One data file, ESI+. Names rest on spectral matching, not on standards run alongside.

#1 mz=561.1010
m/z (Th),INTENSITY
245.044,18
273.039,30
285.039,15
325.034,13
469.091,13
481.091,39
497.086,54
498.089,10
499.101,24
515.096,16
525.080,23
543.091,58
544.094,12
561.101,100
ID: Composition C29H21O12+; not identified further. RT = 5.6 min.
Fragment ions: 245.044 = C13H9O5+ | 273.039 = C14H9O6+ | 285.039 = C15H9O6+ | 325.034 = C17H9O7+ | 469.091 = C27H17O8+ | 481.091 = C28H17O8+ | 497.086 = C28H17O9+ | 499.101 = C28H19O9+ | 515.096 = C28H19O10+ | 525.080 = C29H17O10+ | 543.091 = C29H19O11+ | 561.101 = C29H21O12+ precursor

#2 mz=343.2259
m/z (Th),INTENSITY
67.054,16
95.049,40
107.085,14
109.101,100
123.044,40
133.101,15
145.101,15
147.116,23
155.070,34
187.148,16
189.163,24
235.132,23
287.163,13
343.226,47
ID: Composition C22H31O3+; not identified further. RT = 5.6 min.
Fragment ions: 67.054 = C5H7+ | 95.049 = C6H7O+ | 107.085 = C8H11+ | 109.101 = C8H13+ | 123.044 = C7H7O2+ | 133.101 = C10H13+ | 145.101 = C11H13+ | 147.116 = C11H15+ | 155.070 = C8H11O3+ | 187.148 = C14H19+ | 189.163 = C14H21+ | 235.132 = C14H19O3+ | 287.163 = C18H23O3+ | 343.226 = C22H31O3+ precursor

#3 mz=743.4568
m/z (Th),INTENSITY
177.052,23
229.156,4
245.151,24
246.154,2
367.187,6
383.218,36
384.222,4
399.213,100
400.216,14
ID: No confident match or formula. RT = 5.7 min

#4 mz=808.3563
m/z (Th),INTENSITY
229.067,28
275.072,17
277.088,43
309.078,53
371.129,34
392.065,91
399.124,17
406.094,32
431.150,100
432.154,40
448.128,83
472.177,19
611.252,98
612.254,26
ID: No confident match or formula. RT = 5.7 min

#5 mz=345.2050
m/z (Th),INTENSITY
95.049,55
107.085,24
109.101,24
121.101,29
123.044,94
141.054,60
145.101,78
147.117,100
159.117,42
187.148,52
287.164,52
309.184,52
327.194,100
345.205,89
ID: Composition C21H29O4+; not identified further. RT = 5.7 min.
Fragment ions: 95.049 = C6H7O+ | 107.085 = C8H11+ | 109.101 = C8H13+ | 123.044 = C7H7O2+ | 141.054 = C7H9O3+ | 145.101 = C11H13+ | 147.117 = C11H15+ | 159.117 = C12H15+ | 187.148 = C14H19+ | 287.164 = C18H23O3+ | 309.184 = C21H25O2+ | 327.194 = C21H27O3+ | 345.205 = C21H29O4+ precursor

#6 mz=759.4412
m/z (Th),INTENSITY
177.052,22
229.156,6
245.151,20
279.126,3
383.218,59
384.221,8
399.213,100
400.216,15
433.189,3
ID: No annotation. RT = 5.7 min

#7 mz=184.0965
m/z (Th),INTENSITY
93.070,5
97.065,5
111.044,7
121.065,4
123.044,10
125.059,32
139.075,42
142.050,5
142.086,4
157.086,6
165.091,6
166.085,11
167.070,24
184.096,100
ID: C9H14NO3+; most likely C9H13NO3 as [M+H]+. No structure assigned. RT = 5.7 min.
Candidates for C9H13NO3 [M+H]+, with the chance of each: 3-Aipta, CC(=O)C1=C(O)C(C(C)C)NC1=O, p=15% | something else, p=85%
Fragment ions: 93.070 = C7H9+ | 97.065 = C6H9O+ | 111.044 = C6H7O2+ | 121.065 = C8H9O+ | 123.044 = C7H7O2+ | 125.059 = C7H9O2+ | 139.075 = C8H11O2+ | 142.050 = C6H8NO3+ | 142.086 = C7H12NO2+ | 157.086 = C8H13O3+ | 166.085 = C9H12NO2+ | 167.070 = C9H11O3+ | 184.096 = C9H14NO3+ precursor

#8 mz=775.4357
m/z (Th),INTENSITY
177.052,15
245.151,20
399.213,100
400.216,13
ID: Unknown. RT = 5.7 min

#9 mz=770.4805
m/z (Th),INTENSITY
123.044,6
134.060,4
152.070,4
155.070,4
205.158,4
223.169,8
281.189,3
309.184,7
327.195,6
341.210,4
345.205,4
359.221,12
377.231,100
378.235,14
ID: Unknown. RT = 5.7 min

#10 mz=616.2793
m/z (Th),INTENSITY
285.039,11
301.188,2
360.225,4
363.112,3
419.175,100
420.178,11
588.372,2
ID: Unassigned. RT = 5.7 min

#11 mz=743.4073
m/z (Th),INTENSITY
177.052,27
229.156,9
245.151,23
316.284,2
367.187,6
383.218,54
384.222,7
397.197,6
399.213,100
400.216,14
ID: No annotation. RT = 5.7 min

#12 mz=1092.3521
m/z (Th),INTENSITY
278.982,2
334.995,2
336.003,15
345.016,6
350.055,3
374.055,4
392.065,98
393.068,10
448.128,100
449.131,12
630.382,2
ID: No confident match or formula. RT = 5.7 min

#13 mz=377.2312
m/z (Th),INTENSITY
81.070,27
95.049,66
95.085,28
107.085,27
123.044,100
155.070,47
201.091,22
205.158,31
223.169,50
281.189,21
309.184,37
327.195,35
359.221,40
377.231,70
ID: Composition C22H33O5+; not identified further. RT = 5.7 min.
Fragment ions: 81.070 = C6H9+ | 95.049 = C6H7O+ | 95.085 = C7H11+ | 107.085 = C8H11+ | 123.044 = C7H7O2+ | 155.070 = C8H11O3+ | 201.091 = C13H13O2+ | 205.158 = C14H21O+ | 223.169 = C14H23O2+ | 281.189 = C20H25O+ | 309.184 = C21H25O2+ | 327.195 = C21H27O3+ | 359.221 = C22H31O4+ | 377.231 = C22H33O5+ precursor

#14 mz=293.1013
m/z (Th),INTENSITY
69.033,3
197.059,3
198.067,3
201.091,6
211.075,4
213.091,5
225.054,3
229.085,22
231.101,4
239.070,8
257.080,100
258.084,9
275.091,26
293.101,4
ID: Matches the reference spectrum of Altenuene. Formula C15H16O6, ion [M+H]+, structure COc1cc(O)c2c(c1)C1=CC(O)C(O)CC1(C)OC2=O. RT = 5.7 min.
Fragment ions: 197.059 = C13H9O2+ | 201.091 = C13H13O2+ | 211.075 = C14H11O2+ | 213.091 = C14H13O2+ | 225.054 = C14H9O3+ | 229.085 = C14H13O3+ | 231.101 = C14H15O3+ | 239.070 = C15H11O3+ | 257.080 = C15H13O4+ | 275.091 = C15H15O5+ | 293.101 = C15H17O6+ precursor

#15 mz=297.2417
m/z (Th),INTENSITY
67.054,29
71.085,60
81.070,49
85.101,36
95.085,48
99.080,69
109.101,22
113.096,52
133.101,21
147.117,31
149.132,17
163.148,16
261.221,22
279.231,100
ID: Composition C18H33O3+; not identified further. RT = 5.8 min.
Fragment ions: 67.054 = C5H7+ | 71.085 = C5H11+ | 81.070 = C6H9+ | 85.101 = C6H13+ | 95.085 = C7H11+ | 99.080 = C6H11O+ | 109.101 = C8H13+ | 113.096 = C7H13O+ | 133.101 = C10H13+ | 147.117 = C11H15+ | 149.132 = C11H17+ | 163.148 = C12H19+ | 261.221 = C18H29O+ | 279.231 = C18H31O2+

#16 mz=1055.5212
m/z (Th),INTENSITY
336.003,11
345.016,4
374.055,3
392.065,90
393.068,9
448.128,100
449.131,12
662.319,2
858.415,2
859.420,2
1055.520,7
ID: Unknown. RT = 5.8 min

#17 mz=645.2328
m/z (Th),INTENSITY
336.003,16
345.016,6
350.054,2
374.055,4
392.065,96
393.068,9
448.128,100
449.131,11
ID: Unassigned. RT = 5.8 min

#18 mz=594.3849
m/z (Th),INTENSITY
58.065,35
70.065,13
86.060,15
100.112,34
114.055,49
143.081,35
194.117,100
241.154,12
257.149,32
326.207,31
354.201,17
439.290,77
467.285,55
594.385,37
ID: C30H52N5O7+; most likely C30H51N5O7 as [M+H]+. No structure assigned. RT = 5.8 min.
Fragment ions: 58.065 = C3H8N+ | 70.065 = C4H8N+ | 86.060 = C4H8NO+ | 100.112 = C6H14N+ | 114.055 = C5H8NO2+ | 143.081 = C6H11N2O2+ | 194.117 = C11H16NO2+ | 241.154 = C12H21N2O3+ | 257.149 = C12H21N2O4+ | 326.207 = C16H28N3O4+ | 354.201 = C17H28N3O5+ | 439.290 = C22H39N4O5+ | 467.285 = C23H39N4O6+ | 594.385 = C30H52N5O7+ precursor

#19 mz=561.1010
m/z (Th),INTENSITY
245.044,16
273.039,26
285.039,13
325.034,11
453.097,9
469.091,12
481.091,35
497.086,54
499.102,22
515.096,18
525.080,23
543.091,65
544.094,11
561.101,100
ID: Composition C29H21O12+; not identified further. RT = 5.8 min.
Fragment ions: 245.044 = C13H9O5+ | 273.039 = C14H9O6+ | 285.039 = C15H9O6+ | 325.034 = C17H9O7+ | 453.097 = C27H17O7+ | 469.091 = C27H17O8+ | 481.091 = C28H17O8+ | 497.086 = C28H17O9+ | 499.102 = C28H19O9+ | 515.096 = C28H19O10+ | 525.080 = C29H17O10+ | 543.091 = C29H19O11+ | 561.101 = C29H21O12+ precursor

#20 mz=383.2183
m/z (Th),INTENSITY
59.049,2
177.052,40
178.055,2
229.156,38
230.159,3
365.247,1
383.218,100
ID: C22H32NaO4+; most likely C22H32O4 as [M+Na]+. No structure assigned. RT = 5.8 min.
Fragment ions: 177.052 = C8H10NaO3+ | 229.156 = C14H22NaO+ | 383.218 = C22H32NaO4+ precursor

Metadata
Organism: Alternaria
MS platform: Q Exactive
Sample: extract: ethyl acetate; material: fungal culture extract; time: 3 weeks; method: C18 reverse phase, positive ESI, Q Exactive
Title: Chemical and Genetic Fungal Diversity
Tags: LCMS, ALTERNARIA
